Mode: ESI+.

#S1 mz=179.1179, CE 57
(60.0445) 58 <C2H6NO+>, (84.0807) 49 <C5H10N+>, (103.0542) 54 <C8H7+>, (115.0543) 66 <C9H7+>, (117.0574) 533 <C8H7N+•>, (118.0651) 59 <C8H8N+>, (120.0808) 50 <C8H10N+>, (130.0652) 689 <C9H8N+>, (132.0808) 999 <C9H10N+>, (179.1180) 927 <precursor>
Call: Composition C10H15N2O+; not identified further. Class: Pyridines and derivatives. (p = 1.00). Eluted at 6.2 min.

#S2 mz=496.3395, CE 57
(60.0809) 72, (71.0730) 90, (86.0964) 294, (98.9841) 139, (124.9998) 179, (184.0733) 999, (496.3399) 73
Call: Unassigned. Eluted at 5.2 min.

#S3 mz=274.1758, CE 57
(56.0497) 91 <C3H6N+>, (69.0700) 79 <C5H9+>, (84.0444) 721 <C4H6NO+>, (86.0964) 636 <C5H12N+>, (116.0704) 58 <C5H10NO2+>, (144.0654) 635 <C6H10NO3+>, (161.0921) 999 <C6H13N2O3+>, (257.1487) 116 <C12H21N2O4+>, (274.1758) 488 <precursor>
Call: C12H24N3O4+; most likely C12H23N3O4 as [M+H]+. No structure assigned. Class: Carboxylic acids and derivatives. (p = 1.00). Eluted at 5.9 min.
Chance of each structure for C12H23N3O4 [M+H]+: COC(=O)C(CCC(N)=O)NC(=O)C(N)CC(C)C (in silico), p=13%; CCC(C)C(N)C(=O)NC(CCC(N)=O)C(=O)OC (in silico), p=5%; something else, p=82%

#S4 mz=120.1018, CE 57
(58.0653) 851 <C3H8N+>, (60.0571) 39, (76.0757) 50 <C3H10NO+>, (102.0913) 750 <C5H12NO+>, (120.1018) 999 <precursor>
Call: C5H14NO2+; most likely C5H13NO2 as [M+H]+. No structure assigned. Class: Organonitrogen compounds. (p = 0.97). Eluted at 6.2 min.
Chance of each structure for C5H13NO2 [M+H]+: Methyldiethanolamine, CN(CCO)CCO, p=55%; something else, p=45%

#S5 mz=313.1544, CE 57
(65.0388) 43, (91.0543) 456 <C7H7+ benzyl/tropylium>, (93.0700) 44 <C7H9+ (piece *Cc1ccccc1)>, (95.0493) 48 <C6H7O+>, (103.0541) 288 <C8H7+>, (120.0808) 999 <C8H10N+ phenylalanine immonium>, (149.0233) 95, (166.0866) 42, (313.1558) 49 <precursor>
Call: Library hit: Phe-Phe; C18H20N2O3; [M+H]+; NC(Cc1ccccc1)C(=O)NC(Cc1ccccc1)C(=O)O. Class: Organic acids and derivatives > Carboxylic acids and derivatives. Eluted at 5.8 min.

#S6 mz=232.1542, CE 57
(60.0810) 87 <C3H10N+>, (85.0284) 999 <C4H5O2+>, (173.0807) 116 <C8H13O4+>, (232.1541) 527 <precursor>
Call: Composition C11H22NO4+; not identified further. Class: Fatty Acyls. (p = 1.00). Eluted at 5.7 min.

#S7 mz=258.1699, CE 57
(58.0653) 890 <C3H8N+>, (67.0542) 40 <C5H7+>, (79.0541) 42 <C6H7+>, (81.0699) 181 <C6H9+>, (84.0807) 70 <C5H10N+>, (123.1167) 152 <C9H15+>, (258.1699) 999 <precursor>
Call: Composition C13H24NO4+; not identified further. (p = 1.00). Eluted at 5.4 min.

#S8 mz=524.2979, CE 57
(55.0544) 204 <C4H7+>, (57.0336) 73 <C3H5O+>, (67.0542) 113 <C5H7+>, (69.0699) 162 <C5H9+>, (81.0699) 99 <C6H9+>, (83.0855) 84 <C6H11+>, (95.0854) 68 <C7H11+>, (97.1010) 66 <C7H13+>, (98.9841) 88 <H4O4P+>, (339.2890) 999 <C21H39O3+>
Call: Composition C24H47NO9P+; not identified further. Class: Glycerophospholipids. (p = 1.00). Eluted at 6.4 min.

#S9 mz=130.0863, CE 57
(56.0496) 56 <C3H6N+>, (57.0700) 58 <C4H9+>, (58.0652) 75 <C3H8N+>, (70.0651) 71 <C4H8N+>, (74.0965) 65 <C4H12N+>, (84.0808) 61 <C5H10N+>, (85.0523) 190, (86.0600) 109 <C4H8NO+>, (112.0759) 188 <C6H10NO+>, (130.0863) 999 <precursor>
Call: Composition C6H12NO2+; not identified further. (p = 1.00). Eluted at 5.4 min.

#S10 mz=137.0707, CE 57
(53.0388) 24 <C4H5+>, (65.0387) 36 <C5H5+>, (67.0543) 22 <C5H7+>, (78.0339) 25 <C5H4N+>, (92.0494) 37 <C6H6N+>, (93.0574) 30 <C6H7N+•>, (94.0651) 277 <C6H8N+>, (96.0444) 66 <C5H6NO+>, (110.0601) 83 <C6H8NO+>, (137.0709) 999 <precursor>
Call: C7H9N2O, seen as [M]+. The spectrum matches 1-Methylnicotinamide, C[n+]1cccc(C(N)=O)c1 (MSI level 2). (Organoheterocyclic compounds / Pyridines and derivatives). Eluted at 6.2 min.

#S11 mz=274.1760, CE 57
(55.0545) 92 <C4H7+>, (72.0808) 999 <C4H10N+>, (86.0965) 610 <C5H12N+>, (103.0890) 41, (104.0705) 111 <C4H10NO2+>, (143.1180) 529 <C7H15N2O+>, (157.1332) 381 <C8H17N2O+>, (171.1128) 419 <C8H15N2O2+>, (185.1285) 180 <C9H17N2O2+>, (203.1404) 58
Call: C12H24N3O4+; most likely C12H23N3O4 as [M+H]+. No structure assigned. Class: Polypeptides. (p = 0.99). Eluted at 5.4 min.

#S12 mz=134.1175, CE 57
(56.0498) 47 <C3H6N+>, (58.0653) 168 <C3H8N+>, (70.0653) 96 <C4H8N+>, (72.0809) 261 <C4H10N+>, (88.0756) 71 <C4H10NO+>, (90.0912) 147 <C4H12NO+>, (98.0964) 414 <C6H12N+>, (106.0870) 48 <C4H12NO2+>, (116.1068) 139 <C6H14NO+>, (134.1176) 999 <precursor>
Call: C6H16NO2+; most likely C6H15NO2 as [M+H]+. No structure assigned. (p = 0.96). Eluted at 5.8 min.

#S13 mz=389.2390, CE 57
(55.0545) 120 <C4H7+>, (60.0445) 70 <C2H6NO+>, (72.0809) 999 <C4H10N+>, (86.0964) 465 <C5H12N+>, (159.1126) 196 <C7H15N2O2+>, (173.1270) 51, (187.1073) 58 <C8H15N2O3+>, (189.1233) 386 <C8H17N2O3+>, (201.1229) 75 <C9H17N2O3+>, (282.1815) 204 <C14H24N3O3+>
Call: C17H33N4O6+; most likely C17H32N4O6 as [M+H]+. No structure assigned. Class: Polypeptides. (p = 0.99). Eluted at 5.8 min.
Chance of each structure for C17H32N4O6 [M+H]+: CC(C)CC(N)C(=O)NC(CO)C(=O)NC(C(=O)NC(C)C(=O)O)C(C)C (in silico), p=13%; something else, p=87%

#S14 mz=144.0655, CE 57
(56.0497) 84 <C3H6N+>, (84.0444) 999 <C4H6NO+>, (144.0655) 170 <precursor>
Call: Composition C6H10NO3+; not identified further. Class: Carboxylic acids and derivatives. (p = 1.00). Eluted at 6.1 min.

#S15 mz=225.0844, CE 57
(70.9982) 15, (108.8753) 18, (112.0368) 74 <C3H7NNaO2+>, (154.0475) 169 <C5H9NNaO3+>, (207.0747) 18 <C8H12N2NaO3+>, (221.8068) 18, (225.0844) 999 <precursor>
Call: C8H14N2NaO4+; most likely C8H14N2O4 as [M+Na]+. No structure assigned. Class: Carboxylic acids and derivatives. (p = 0.96). Eluted at 6.4 min.
Chance of each structure for C8H14N2O4 [M+Na]+: Hydroxyprolyl-Alanine, CC(NC(=O)C1CC(O)CN1)C(=O)O, p=13%; 2-[[(2S)-2-acetamidopropanoyl]amino]propanoic acid, CC(=O)NC(C)C(=O)NC(C)C(=O)O, p=12%; something else, p=75%

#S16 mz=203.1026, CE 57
(86.0601) 876 <C4H8NO+>, (90.0550) 579 <C3H8NO2+>, (114.0549) 999 <C5H8NO2+>, (161.0926) 56 <C6H13N2O3+>
Call: Composition C8H15N2O4+; not identified further. Class: Carboxylic acids and derivatives. (p = 1.00). Eluted at 6.4 min.

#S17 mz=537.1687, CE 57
(110.0351) 88 <C4H4N3O+>, (119.0351) 54 <C5H3N4+>, (137.0458) 999 <C5H5N4O+>, (282.2785) 41
Call: Composition C20H25N8O10+; not identified further. Class: Purine nucleosides. (p = 1.00). Eluted at 6.4 min.
Chance of each structure for C10H12N4O5 [2M+H]+: Inosine, O=c1nc[nH]c2c1ncn2C1OC(CO)C(O)C1O, p=30%; something else, p=70%

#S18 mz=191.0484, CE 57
(58.9952) 141 <C2H3S+>, (76.0216) 85 <C2H6NS+>, (76.0394) 84 <C2H6NO2+>, (88.0216) 999 <C3H6NS+>, (174.0219) 48 <C6H8NO3S+>, (191.0484) 132 <precursor>
Call: C6H11N2O3S+; most likely C6H10N2O3S as [M+H]+. No structure assigned. Class: Carboxylic acids and derivatives. (p = 1.00). Eluted at 5.3 min.
Chance of each structure for C6H10N2O3S [M+H]+: 2-[[(4R)-1,3-thiazolidine-4-carbonyl]amino]acetic acid, O=C(O)CNC(=O)C1CSCN1 (in silico), p=19%; something else, p=81%

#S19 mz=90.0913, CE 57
(55.0544) 928 <C4H7+>, (72.0806) 105 <C4H10N+>, (73.0648) 999 <C4H9O+>, (90.0913) 219 <precursor>
Call: Composition C4H12NO+; not identified further. (p = 1.00). Eluted at 6.2 min.
Chance of each structure for C4H11NO [M+H]+: 4-Amino-1-butanol, NCCCCO, p=12%; something else, p=88%

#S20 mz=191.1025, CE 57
(56.0497) 215 <C3H6N+>, (57.0338) 49 <C3H5O+>, (58.9953) 76, (73.0285) 42 <C3H5O2+>, (74.0600) 999 <C3H8NO+>, (76.0216) 44, (84.0446) 80 <C4H6NO+>, (88.0215) 563, (90.0552) 97 <C3H8NO2+>, (191.1026) 70 <precursor>
Call: C7H15N2O4+; most likely C7H14N2O4 as [M+H]+. No structure assigned. Class: Carboxylic acids and derivatives. (p = 0.99). Eluted at 5.9 min.
Chance of each structure for C7H14N2O4 [M+H]+: H-thr-ala-oh, CC(NC(=O)C(N)C(C)O)C(=O)O, p=11%; something else, p=89%

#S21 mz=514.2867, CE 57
(70.0652) 999 <C4H8N+>, (72.0809) 174 <C4H10N+>, (86.0966) 200 <C5H12N+>, (127.0865) 155 <C6H11N2O+>, (155.0815) 341 <C7H11N2O2+>, (268.1655) 236 <C13H22N3O3+>, (339.2380) 94, (367.2342) 230 <C18H31N4O4+>, (514.2868) 437 <precursor>
Call: C23H40N5O8+; most likely C23H39N5O8 as [M+H]+. No structure assigned. Class: Polypeptides. (p = 0.99). Eluted at 6.2 min.

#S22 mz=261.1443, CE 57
(55.0545) 335 <C4H7+>, (56.0496) 77 <C3H6N+>, (57.0574) 69, (72.0808) 999 <C4H10N+>, (84.0444) 383 <C4H6NO+>, (102.0550) 89 <C4H8NO2+>, (144.0654) 211 <C6H10NO3+>, (162.0760) 598 <C6H12NO4+>, (261.1447) 222 <precursor>
Call: Composition C11H21N2O5+; not identified further. Class: Carboxylic acids and derivatives. (p = 1.00). Eluted at 6.4 min.

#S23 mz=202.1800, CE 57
(57.0701) 48 <C4H9+>, (58.0653) 43 <C3H8N+>, (62.0602) 220 <C2H8NO+>, (81.0699) 30 <C6H9+>, (84.0808) 110 <C5H10N+ tetrahydropyridinium (piperidine type)>, (85.0648) 90 <C5H9O+>, (102.0913) 579 <C5H12NO+>, (123.1168) 26 <C9H15+>, (202.1801) 999 <precursor>
Call: [M+H]+ of 4-Hydroxy-1-(2-hydroxyethyl)-2,2,6,6-tetramethylpiperidine (C11H23NO2); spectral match. CC1(C)CC(O)CC(C)(C)N1CCO. Eluted at 5.4 min.

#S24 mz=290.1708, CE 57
(55.0544) 85 <C4H7+>, (56.0495) 86 <C3H6N+>, (60.0445) 122 <C2H6NO+>, (72.0808) 359 <C4H10N+>, (74.0601) 155 <C3H8NO+>, (86.0964) 270 <C5H12N+>, (128.1067) 96 <C7H14NO+>, (159.1126) 88 <C7H15N2O2+>, (173.1284) 999 <C8H17N2O2+>, (201.1233) 566 <C9H17N2O3+>
Call: C12H24N3O5+; most likely C12H23N3O5 as [M+H]+. No structure assigned. (p = 0.97). Eluted at 5.8 min.
Chance of each structure for C12H23N3O5 [M+H]+: Ser-Ile-Ala, CCC(C)C(NC(=O)C(N)CO)C(=O)NC(C)C(=O)O, p=7%; Leu-Ser-Ala, CC(C)CC(N)C(=O)NC(CO)C(=O)NC(C)C(=O)O, p=5%; Ser-Leu-Ala, CC(C)CC(NC(=O)C(N)CO)C(=O)NC(C)C(=O)O, p=5%; something else, p=83%

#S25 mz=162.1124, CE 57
(58.0653) 31 <C3H8N+>, (70.0652) 107 <C4H8N+>, (72.0444) 54 <C3H6NO+>, (72.0807) 46 <C4H10N+>, (73.0285) 74 <C3H5O2+>, (90.0549) 27 <C3H8NO2+>, (100.0756) 143 <C5H10NO+>, (116.0706) 290 <C5H10NO2+>, (118.0859) 25 <C5H12NO2+>, (162.1124) 999 <precursor>
Call: Composition C7H16NO3+; not identified further. (p = 0.99). Eluted at 5.9 min.

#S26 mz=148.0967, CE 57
(58.0654) 80 <C3H8N+>, (58.9953) 83, (85.0523) 164, (86.0600) 84 <C4H8NO+>, (88.0759) 100 <C4H10NO+>, (100.0760) 54 <C5H10NO+>, (109.9883) 49, (112.0758) 80 <C6H10NO+>, (130.0863) 999 <C6H12NO2+>, (148.0969) 222 <precursor>
Call: Composition C6H14NO3+; not identified further. (p = 1.00). Eluted at 5.4 min.

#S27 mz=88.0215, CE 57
(58.9952) 487 <C2H3S+>, (60.0809) 39, (61.0108) 121 <C2H5S+>, (70.0652) 103, (71.0490) 23, (83.9924) 21, (88.0216) 999 <precursor>
Call: Composition C3H6NS+; not identified further. May be an in-source fragment. (p = 1.00). Eluted at 5.4 min.

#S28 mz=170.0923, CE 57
(56.0497) 80 <C3H6N+>, (82.0526) 46, (83.0604) 240 <C4H7N2+ (piece *Cc1cnc[nH]1)>, (93.0448) 132 <C5H5N2+>, (110.0713) 999 <C5H8N3+ histidine immonium>, (170.0925) 242 <precursor>
Call: Neutral formula C7H11N3O2 ([M+H]+); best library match Histidine methyl ester, SMILES c1(CC(N)C(=O)OC)cnc[nH]1. (Carboxylic acids and derivatives). Eluted at 6.3 min.

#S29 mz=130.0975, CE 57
(57.0700) 51 <C4H9+>, (70.0652) 999 <C4H8N+>, (71.0492) 61 <C4H7O+>, (74.0964) 81 <C4H12N+>, (84.0806) 46, (112.0869) 62 <C5H10N3+>, (112.1119) 43, (130.0974) 66 <precursor>
Call: C5H12N3O+; most likely C5H11N3O as [M+H]+. No structure assigned. (p = 0.87). Eluted at 5.7 min.
Chance of each structure for C5H11N3O [M+H]+: 4-guanidinobutanal, N=C(N)NCCCC=O, p=30%; 2-hydroxypyrrolidine-1-carboximidamide, N=C(N)N1CCCC1O, p=15%; something else, p=55%

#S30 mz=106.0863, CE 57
(58.0653) 999 <C3H8N+>, (88.0757) 99 <C4H10NO+>, (89.0835) 92, (106.0863) 544 <precursor>
Call: C4H12NO2+; most likely C4H11NO2 as [M+H]+. No structure assigned. (p = 0.92). Eluted at 6.1 min.
Chance of each structure for C4H11NO2 [M+H]+: 2-hydroxy-N,N-dimethylethanamine oxide, C[N+](C)([O-])CCO, p=49%; something else, p=51%

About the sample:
Organism: Homo sapiens
Acquired on: Thermo Q Exactive HF hybrid Orbitrap
Material: A549 cells
Strain: A549
Time: 4 days
Treatment: mock infection (DMEM only)
This injection: genotype: Human
Study: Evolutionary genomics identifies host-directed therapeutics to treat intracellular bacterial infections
